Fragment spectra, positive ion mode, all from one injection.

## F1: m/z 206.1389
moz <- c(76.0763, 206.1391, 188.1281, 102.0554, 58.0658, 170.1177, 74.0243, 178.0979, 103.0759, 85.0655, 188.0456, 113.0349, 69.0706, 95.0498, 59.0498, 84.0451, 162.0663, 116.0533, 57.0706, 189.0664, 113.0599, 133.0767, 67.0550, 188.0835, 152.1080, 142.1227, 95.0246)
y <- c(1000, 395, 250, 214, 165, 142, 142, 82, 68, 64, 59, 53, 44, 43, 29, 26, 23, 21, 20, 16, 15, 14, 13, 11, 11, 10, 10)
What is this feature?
[M+H]+, C9H19NO4, CC(C)(CO)C(O)C(=O)NCCCO, Dexpanthenol [level 2]. (Fatty Acyls). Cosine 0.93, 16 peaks. RT 0.6 min.
Annotated peaks: 57.0706 = C4H9+ | 58.0658 = C3H8N+ | 59.0498 = C3H7O+ | 67.0550 = C5H7+ | 69.0706 = C5H9+ | 74.0243 = C2H4NO2+ | 76.0763 = C3H10NO+ | 84.0451 = C4H6NO+ | 85.0655 = C5H9O+ | 95.0498 = C6H7O+ | 102.0554 = C4H8NO2+ (piece *C(=O)NCCCO) | 103.0759 = C5H11O2+ (piece *C(O)C(C)(C)CO) | 113.0599 = C6H9O2+ | 142.1227 = C8H16NO+ | 152.1080 = C9H14NO+ | 170.1177 = C9H16NO2+ | 188.1281 = C9H18NO3+ | 206.1391 = C9H20NO4+ precursor

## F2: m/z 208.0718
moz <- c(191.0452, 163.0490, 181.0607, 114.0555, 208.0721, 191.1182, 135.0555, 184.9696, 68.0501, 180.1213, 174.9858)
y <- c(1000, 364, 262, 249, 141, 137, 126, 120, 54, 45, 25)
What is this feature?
Ion formula C9H10N3O3+; adduct and structure open. (p = 0.99). RT 0.8 min.
Annotated peaks: 68.0501 = C4H6N+ | 114.0555 = C5H8NO2+ | 135.0555 = C7H7N2O+ | 181.0607 = C8H9N2O3+ | 191.0452 = C9H7N2O3+ | 208.0721 = C9H10N3O3+ precursor

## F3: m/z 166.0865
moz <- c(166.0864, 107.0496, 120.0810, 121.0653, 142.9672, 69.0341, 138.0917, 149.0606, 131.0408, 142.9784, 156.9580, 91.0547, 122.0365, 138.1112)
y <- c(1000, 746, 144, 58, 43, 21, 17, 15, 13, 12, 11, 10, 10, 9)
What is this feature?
Ion C9H12NO2+, likely [M+H]+ of C9H11NO2; structure open. (p = 0.89). RT 1.0 min.
Annotated peaks: 107.0496 = C7H7O+ | 120.0810 = C8H10N+ | 121.0653 = C8H9O+ | 166.0864 = C9H12NO2+ precursor

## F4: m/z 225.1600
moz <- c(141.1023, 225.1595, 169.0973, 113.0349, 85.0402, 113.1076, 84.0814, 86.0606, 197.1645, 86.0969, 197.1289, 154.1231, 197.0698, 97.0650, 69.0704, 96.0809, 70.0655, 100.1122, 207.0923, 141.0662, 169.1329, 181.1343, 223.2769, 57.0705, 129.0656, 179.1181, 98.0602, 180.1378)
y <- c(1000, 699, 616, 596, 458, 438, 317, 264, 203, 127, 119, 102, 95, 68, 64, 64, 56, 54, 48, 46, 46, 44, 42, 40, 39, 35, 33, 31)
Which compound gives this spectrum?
Best ion formula, uncertain: C12H21N2O2+. (p = 0.89). RT 1.7 min.
Annotated peaks: 69.0704 = C5H9+ | 70.0655 = C4H8N+ | 84.0814 = C5H10N+ | 85.0402 = C3H5N2O+ | 86.0606 = C4H8NO+ | 86.0969 = C5H12N+ | 96.0809 = C6H10N+ | 97.0650 = C6H9O+ | 100.1122 = C6H14N+ | 113.0349 = C4H5N2O2+ | 113.1076 = C6H13N2+ | 141.0662 = C6H9N2O2+ | 141.1023 = C7H13N2O+ | 154.1231 = C9H16NO+ | 169.0973 = C8H13N2O2+ | 181.1343 = C10H17N2O+ | 197.1289 = C10H17N2O2+ | 197.1645 = C11H21N2O+ | 225.1595 = C12H21N2O2+ precursor

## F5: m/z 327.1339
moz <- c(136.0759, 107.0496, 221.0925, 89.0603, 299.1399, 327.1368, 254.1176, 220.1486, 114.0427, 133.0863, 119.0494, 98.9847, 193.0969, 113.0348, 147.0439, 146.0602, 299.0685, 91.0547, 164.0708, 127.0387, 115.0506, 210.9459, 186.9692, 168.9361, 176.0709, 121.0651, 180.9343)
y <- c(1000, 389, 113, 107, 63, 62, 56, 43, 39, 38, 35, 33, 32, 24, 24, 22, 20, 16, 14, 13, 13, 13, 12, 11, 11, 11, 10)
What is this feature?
Level 3: related to the [M+H]+ ion of Tyr-Tyr, NC(Cc1ccc(O)cc1)C(=O)NC(Cc1ccc(O)cc1)C(=O)O, with -H2O (-18.0106 Da). That gives C18H19N2O4+. The link is tentative. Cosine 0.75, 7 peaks. RT 1.3 min.
Annotated peaks: 91.0547 = C7H7+ | 107.0496 = C7H7O+ | 119.0494 = C8H7O+ | 121.0651 = C8H9O+ | 136.0759 = C8H10NO+ | 147.0439 = C9H7O2+ | 164.0708 = C9H10NO2+ | 299.1399 = C17H19N2O3+ | 327.1368 = C18H19N2O4+ precursor

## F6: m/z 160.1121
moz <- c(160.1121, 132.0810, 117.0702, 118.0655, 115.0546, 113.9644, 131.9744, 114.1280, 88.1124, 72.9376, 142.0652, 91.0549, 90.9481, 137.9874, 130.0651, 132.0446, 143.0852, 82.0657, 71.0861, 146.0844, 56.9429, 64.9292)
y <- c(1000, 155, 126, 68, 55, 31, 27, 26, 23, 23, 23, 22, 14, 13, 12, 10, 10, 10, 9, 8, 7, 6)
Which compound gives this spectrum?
Ion formula C11H14N+; adduct and structure open. (p = 0.98). RT 1.8 min.
Annotated peaks: 71.0861 = C5H11+ | 82.0657 = C5H8N+ | 91.0549 = C7H7+ | 115.0546 = C9H7+ | 117.0702 = C9H9+ | 118.0655 = C8H8N+ | 130.0651 = C9H8N+ | 132.0810 = C9H10N+ | 143.0852 = C11H11+ | 160.1121 = C11H14N+ precursor

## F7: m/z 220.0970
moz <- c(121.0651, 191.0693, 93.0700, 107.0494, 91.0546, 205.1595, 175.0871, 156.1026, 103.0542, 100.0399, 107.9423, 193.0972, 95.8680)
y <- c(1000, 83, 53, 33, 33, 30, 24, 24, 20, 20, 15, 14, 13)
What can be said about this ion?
Ion formula C12H14NO3+; adduct and structure open. (p = 0.99). RT 1.3 min.
Annotated peaks: 93.0700 = C7H9+ | 121.0651 = C8H9O+

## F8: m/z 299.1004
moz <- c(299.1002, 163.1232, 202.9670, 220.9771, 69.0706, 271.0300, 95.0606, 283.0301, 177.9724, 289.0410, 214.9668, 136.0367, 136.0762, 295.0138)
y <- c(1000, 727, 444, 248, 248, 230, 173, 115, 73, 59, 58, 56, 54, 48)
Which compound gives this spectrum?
Ion C14H16N2NaO4+, likely [M+Na]+ of C14H16N2O4; structure open. Class: Carboxylic acids and derivatives. This ion alone may not settle the call. (p = 0.92). RT 1.0 min.
Annotated peaks: 69.0706 = C5H9+ | 95.0606 = C5H7N2+ | 136.0367 = C5H7NNaO2+ | 136.0762 = C8H10NO+ | 163.1232 = C10H15N2+ | 299.1002 = C14H16N2NaO4+ precursor

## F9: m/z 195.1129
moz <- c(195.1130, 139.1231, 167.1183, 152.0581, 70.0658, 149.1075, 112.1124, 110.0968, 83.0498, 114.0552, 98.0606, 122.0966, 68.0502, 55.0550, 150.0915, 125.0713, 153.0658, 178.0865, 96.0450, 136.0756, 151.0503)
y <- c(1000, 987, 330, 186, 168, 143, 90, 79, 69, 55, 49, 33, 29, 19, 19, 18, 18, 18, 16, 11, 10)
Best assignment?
Ion formula C10H15N2O2+; adduct and structure open. (p = 1.00). RT 0.6 min.
Annotated peaks: 70.0658 = C4H8N+ | 83.0498 = C5H7O+ | 98.0606 = C5H8NO+ | 110.0968 = C7H12N+ | 112.1124 = C7H14N+ | 114.0552 = C5H8NO2+ | 139.1231 = C8H15N2+ | 149.1075 = C9H13N2+ | 152.0581 = C7H8N2O2+• | 167.1183 = C9H15N2O+ | 195.1130 = C10H15N2O2+ precursor

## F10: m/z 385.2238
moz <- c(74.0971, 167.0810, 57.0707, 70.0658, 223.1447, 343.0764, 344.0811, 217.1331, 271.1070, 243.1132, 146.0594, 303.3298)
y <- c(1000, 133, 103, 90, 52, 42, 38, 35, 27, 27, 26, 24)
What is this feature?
Unassigned. RT 2.0 min.

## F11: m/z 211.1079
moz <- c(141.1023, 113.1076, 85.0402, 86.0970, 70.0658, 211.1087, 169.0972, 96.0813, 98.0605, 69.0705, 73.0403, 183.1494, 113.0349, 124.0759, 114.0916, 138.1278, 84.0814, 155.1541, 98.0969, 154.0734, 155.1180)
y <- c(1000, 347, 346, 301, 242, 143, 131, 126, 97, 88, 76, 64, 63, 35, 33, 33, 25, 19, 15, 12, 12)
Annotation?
Ion formula C10H15N2O3+; adduct and structure open. Class: Carboxylic acids and derivatives. (p = 0.99). RT 0.7 min.
Annotated peaks: 69.0705 = C5H9+ | 70.0658 = C4H8N+ | 73.0403 = C2H5N2O+ | 85.0402 = C3H5N2O+ | 86.0970 = C5H12N+ | 96.0813 = C6H10N+ | 98.0605 = C5H8NO+ | 113.0349 = C4H5N2O2+ | 113.1076 = C6H13N2+ | 141.1023 = C7H13N2O+ | 169.0972 = C8H13N2O2+ | 211.1087 = C10H15N2O3+ precursor

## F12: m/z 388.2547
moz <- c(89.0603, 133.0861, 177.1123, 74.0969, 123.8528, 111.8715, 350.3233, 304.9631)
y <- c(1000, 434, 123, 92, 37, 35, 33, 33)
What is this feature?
[M+NH4]+ of C16H34O9: Octaethylene glycol, OCCOCCOCCOCCOCCOCCOCCOCCO. Class: Organooxygen compounds. (p = 0.90). RT 1.4 min.
Structure candidates for C16H34O9 [M+NH4]+, most likely first: Octaethylene glycol, OCCOCCOCCOCCOCCOCCOCCOCCO (0.90) | none of these (0.10)
Annotated peaks: 89.0603 = C4H9O2+ (piece *CCOCCO) | 133.0861 = C6H13O3+ (piece *CCOCCOCCO) | 177.1123 = C8H17O4+ (piece *CCOCCOCCOCCO)

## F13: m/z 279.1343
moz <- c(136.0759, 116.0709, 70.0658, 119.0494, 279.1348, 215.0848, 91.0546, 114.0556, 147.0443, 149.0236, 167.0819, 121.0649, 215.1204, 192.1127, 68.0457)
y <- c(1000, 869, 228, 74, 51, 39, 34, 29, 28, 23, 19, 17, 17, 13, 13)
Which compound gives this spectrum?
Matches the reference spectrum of tyrosyl-proline. Formula C14H18N2O4, ion [M+H]+, structure NC(Cc1ccc(O)cc1)C(=O)N1CCCC1C(=O)O. No standard was run, so an isomer is possible. (Organic acids and derivatives > Carboxylic acids and derivatives). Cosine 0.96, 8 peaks. RT 0.7 min.
Annotated peaks: 70.0658 = C4H8N+ pyrrolinium (proline/pyrrolidine immonium) | 91.0546 = C7H7+ benzyl/tropylium | 114.0556 = C5H8NO2+ (piece *N1CCCC1C(=O)O) | 116.0709 = C5H10NO2+ (piece *N1CCCC1C(=O)O) | 119.0494 = C8H7O+ | 121.0649 = C8H9O+ | 136.0759 = C8H10NO+ tyrosine immonium | 147.0443 = C9H7O2+ | 279.1348 = C14H19N2O4+ precursor

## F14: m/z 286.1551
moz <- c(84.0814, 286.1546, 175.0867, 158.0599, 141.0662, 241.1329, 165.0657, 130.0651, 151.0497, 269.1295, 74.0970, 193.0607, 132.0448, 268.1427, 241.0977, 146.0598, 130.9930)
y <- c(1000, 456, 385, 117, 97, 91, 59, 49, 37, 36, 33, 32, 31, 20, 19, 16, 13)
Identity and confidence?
Ion C16H20N3O2+, likely [M+H]+ of C16H19N3O2; structure open. (p = 0.87). RT 1.7 min.
Structure candidates for C16H19N3O2 [M+H]+, most likely first: NC1(C(=O)NCc2cc(=O)[nH]c3ccccc23)CCCC1 (0.11) | N-[(2-oxo-1H-quinolin-4-yl)methyl]piperidine-2-carboxamide, O=C(NCc1cc(=O)[nH]c2ccccc12)C1CCCCN1 (0.05) | none of these (0.84)
Annotated peaks: 84.0814 = C5H10N+ | 130.0651 = C9H8N+ | 141.0662 = C6H9N2O2+ | 158.0599 = C10H8NO+ | 165.0657 = C8H9N2O2+ | 175.0867 = C10H11N2O+ | 286.1546 = C16H20N3O2+ precursor

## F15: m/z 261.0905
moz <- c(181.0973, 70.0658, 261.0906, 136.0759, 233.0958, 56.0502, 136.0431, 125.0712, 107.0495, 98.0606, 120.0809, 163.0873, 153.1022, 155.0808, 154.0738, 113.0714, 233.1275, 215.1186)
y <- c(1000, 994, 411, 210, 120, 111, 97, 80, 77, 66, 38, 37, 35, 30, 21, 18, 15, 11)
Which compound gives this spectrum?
Ion C10H17N2O4S+, likely [M+H]+ of C10H16N2O4S; structure open. Class: Carboxylic acids and derivatives. (p = 0.99). RT 0.6 min.
Structure candidates for C10H16N2O4S [M+H]+, most likely first: CS(=O)(=O)CCC1NC(=O)C2CCCN2C1=O (in silico) (0.19) | none of these (0.81)
Annotated peaks: 56.0502 = C3H6N+ | 70.0658 = C4H8N+ | 98.0606 = C5H8NO+ | 107.0495 = C7H7O+ | 125.0712 = C6H9N2O+ | 136.0431 = C4H10NO2S+ | 136.0759 = C8H10NO+ | 181.0973 = C9H13N2O2+ | 233.0958 = C9H17N2O3S+ | 261.0906 = C10H17N2O4S+ precursor

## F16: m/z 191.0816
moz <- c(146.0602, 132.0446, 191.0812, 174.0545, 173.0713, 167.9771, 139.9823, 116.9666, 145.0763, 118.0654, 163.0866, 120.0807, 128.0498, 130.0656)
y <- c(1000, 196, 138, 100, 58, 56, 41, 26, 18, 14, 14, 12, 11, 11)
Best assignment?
Ion formula C10H11N2O2+; adduct and structure open. (p = 1.00). RT 0.9 min.
Structure candidates for C10H10N2O2 [M+H]+, most likely first: 2-(2-hydroxy-3H-indol-3-yl)acetamide, NC(=O)CC1C(O)=Nc2ccccc21 (0.18) | 2-hydroxy-3,4-dihydroquinoline-4-carboxamide, NC(=O)C1CC(O)=Nc2ccccc21 (0.05) | none of these (0.77)
Annotated peaks: 132.0446 = C8H6NO+ | 146.0602 = C9H8NO+ | 173.0713 = C10H9N2O+ | 174.0545 = C10H8NO2+ | 191.0812 = C10H11N2O2+ precursor

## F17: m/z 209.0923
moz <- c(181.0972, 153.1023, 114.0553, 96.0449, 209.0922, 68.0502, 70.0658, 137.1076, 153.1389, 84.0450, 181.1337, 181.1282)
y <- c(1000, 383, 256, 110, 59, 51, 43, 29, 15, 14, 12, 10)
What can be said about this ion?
Ion formula C10H13N2O3+; adduct and structure open. Class: Carboxylic acids and derivatives. (p = 0.96). RT 0.6 min.
Annotated peaks: 68.0502 = C4H6N+ | 70.0658 = C4H8N+ | 96.0449 = C5H6NO+ | 114.0553 = C5H8NO2+ | 153.1023 = C8H13N2O+ | 181.0972 = C9H13N2O2+ | 209.0922 = C10H13N2O3+ precursor

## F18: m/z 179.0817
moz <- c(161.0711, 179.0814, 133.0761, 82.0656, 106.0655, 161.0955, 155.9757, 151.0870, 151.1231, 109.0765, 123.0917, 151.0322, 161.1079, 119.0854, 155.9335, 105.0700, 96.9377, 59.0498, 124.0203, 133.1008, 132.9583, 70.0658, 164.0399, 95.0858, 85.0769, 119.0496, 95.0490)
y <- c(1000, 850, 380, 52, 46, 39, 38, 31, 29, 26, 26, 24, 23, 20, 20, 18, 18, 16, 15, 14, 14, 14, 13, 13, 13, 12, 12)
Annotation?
Ion formula C9H11N2O2+; adduct and structure open. (p = 1.00). RT 0.7 min.
Annotated peaks: 82.0656 = C5H8N+ | 106.0655 = C7H8N+ | 133.0761 = C8H9N2+ | 161.0711 = C9H9N2O+ | 179.0814 = C9H11N2O2+ precursor

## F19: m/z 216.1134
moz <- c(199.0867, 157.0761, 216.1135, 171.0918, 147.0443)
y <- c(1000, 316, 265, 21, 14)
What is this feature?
Ion formula C12H14N3O+; adduct and structure open. (p = 0.99). RT 1.1 min.
Annotated peaks: 157.0761 = C10H9N2+ | 199.0867 = C12H11N2O+ | 216.1135 = C12H14N3O+ precursor

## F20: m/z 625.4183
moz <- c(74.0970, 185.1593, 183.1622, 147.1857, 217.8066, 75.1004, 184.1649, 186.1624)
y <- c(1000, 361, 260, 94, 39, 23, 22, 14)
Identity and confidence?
No annotation. RT 1.9 min.

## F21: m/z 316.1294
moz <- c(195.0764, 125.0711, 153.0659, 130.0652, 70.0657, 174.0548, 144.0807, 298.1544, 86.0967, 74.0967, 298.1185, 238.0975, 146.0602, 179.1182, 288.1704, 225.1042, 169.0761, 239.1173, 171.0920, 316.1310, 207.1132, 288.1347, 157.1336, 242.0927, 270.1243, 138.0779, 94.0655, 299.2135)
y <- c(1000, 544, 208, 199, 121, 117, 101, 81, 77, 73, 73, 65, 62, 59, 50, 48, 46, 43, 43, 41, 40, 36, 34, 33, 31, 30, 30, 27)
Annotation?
Ion C16H18N3O4+, likely [M+H]+ of C16H17N3O4; structure open. (p = 0.96). RT 1.8 min.
Structure candidates for C16H17N3O4 [M+H]+, most likely first: Asperochramide D, O=C1NC(CC2(O)C(=O)Nc3ccccc32)C(=O)N2CCCC12 (0.09) | Maremycin D2, C=C1NC(=O)C(C(C)C2(O)C(=O)N(C)c3ccccc32)NC1=O (0.03) | none of these (0.88)
Annotated peaks: 70.0657 = C4H8N+ | 74.0967 = C4H12N+ | 86.0967 = C5H12N+ | 125.0711 = C6H9N2O+ | 130.0652 = C9H8N+ | 144.0807 = C10H10N+ | 146.0602 = C9H8NO+ | 153.0659 = C7H9N2O2+ | 169.0761 = C11H9N2+ | 171.0920 = C11H11N2+ | 174.0548 = C10H8NO2+ | 179.1182 = C10H15N2O+ | 195.0764 = C9H11N2O3+ | 207.1132 = C11H15N2O2+ | 238.0975 = C14H12N3O+ | 298.1185 = C16H16N3O3+ | 316.1310 = C16H18N3O4+ precursor

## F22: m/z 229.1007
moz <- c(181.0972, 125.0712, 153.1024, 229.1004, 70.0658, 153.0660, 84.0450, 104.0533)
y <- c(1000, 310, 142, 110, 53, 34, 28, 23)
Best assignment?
Ion formula C10H17N2O2S+; adduct and structure open. (p = 1.00). RT 1.2 min.
Annotated peaks: 70.0658 = C4H8N+ | 125.0712 = C6H9N2O+ | 153.1024 = C8H13N2O+ | 181.0972 = C9H13N2O2+ | 229.1004 = C10H17N2O2S+ precursor

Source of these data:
Species: Bacillus subtilis
This injection: treatment: sulfadimethoxine
Project: ChemProp2-Xenobiotic Metabolism
Tags: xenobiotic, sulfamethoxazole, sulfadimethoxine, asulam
